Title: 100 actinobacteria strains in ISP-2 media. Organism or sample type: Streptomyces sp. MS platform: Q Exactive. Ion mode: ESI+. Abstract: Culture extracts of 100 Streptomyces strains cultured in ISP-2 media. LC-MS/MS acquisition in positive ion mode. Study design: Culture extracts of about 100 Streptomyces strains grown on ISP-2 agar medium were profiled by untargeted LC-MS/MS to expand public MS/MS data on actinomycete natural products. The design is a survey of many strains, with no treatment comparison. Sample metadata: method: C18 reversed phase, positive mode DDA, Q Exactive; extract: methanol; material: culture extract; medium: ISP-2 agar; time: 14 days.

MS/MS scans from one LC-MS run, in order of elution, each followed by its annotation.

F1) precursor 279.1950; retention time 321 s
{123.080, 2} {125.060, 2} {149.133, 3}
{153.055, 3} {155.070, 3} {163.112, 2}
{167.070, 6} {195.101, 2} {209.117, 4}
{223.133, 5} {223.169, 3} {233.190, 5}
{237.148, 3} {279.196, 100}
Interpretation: Ion formula C17H27O3+; adduct and structure open. Confidence 0.99.
Peak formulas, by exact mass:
  123.080 = C8H11O+ loss of C9H16O2
  125.060 = C7H9O2+ loss of C10H18O
  149.133 = C11H17+ loss of C6H10O3
  153.055 = C8H9O3+ loss of C9H18
  155.070 = C8H11O3+ loss of C9H16
  163.112 = C11H15O+ loss of C6H12O2
  167.070 = C9H11O3+ loss of C8H16
  195.101 = C11H15O3+ loss of C6H12
  209.117 = C12H17O3+ loss of C5H10
  223.133 = C13H19O3+ loss of C4H8
  223.169 = C14H23O2+ loss of C3H4O
  233.190 = C16H25O+ loss of CH2O2
  237.148 = C14H21O3+ loss of C3H6
  279.196 = C17H27O3+ (precursor)

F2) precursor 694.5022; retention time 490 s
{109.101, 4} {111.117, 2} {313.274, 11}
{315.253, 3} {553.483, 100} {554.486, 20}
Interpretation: Ion formula C36H73NO9P+; adduct and structure open. Likely class: Glycerophospholipids. Confidence 0.92.
Peak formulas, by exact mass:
  313.274 = C19H37O3+
  553.483 = C34H65O5+ loss of C2H8NO4P

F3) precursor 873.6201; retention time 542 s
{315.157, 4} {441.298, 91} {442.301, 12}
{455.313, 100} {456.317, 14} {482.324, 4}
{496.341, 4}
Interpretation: No confident match or formula.

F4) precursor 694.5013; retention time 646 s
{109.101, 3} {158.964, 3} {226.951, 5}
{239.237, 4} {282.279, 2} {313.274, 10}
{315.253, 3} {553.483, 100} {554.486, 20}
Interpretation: Ion formula C36H73NO9P+; adduct and structure open. Likely class: Glycerophospholipids. Confidence 0.92.
Peak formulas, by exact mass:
  313.274 = C19H37O3+
  553.483 = C34H65O5+ loss of C2H8NO4P

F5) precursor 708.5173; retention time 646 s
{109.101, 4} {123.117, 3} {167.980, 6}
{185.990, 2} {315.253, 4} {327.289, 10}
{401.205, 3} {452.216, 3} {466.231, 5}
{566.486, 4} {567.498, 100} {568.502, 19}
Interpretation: Ion formula C37H75NO9P+; adduct and structure open. Likely class: Glycerophospholipids. Confidence 0.99.
Peak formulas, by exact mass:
  327.289 = C20H39O3+
  567.498 = C35H67O5+ loss of C2H8NO4P
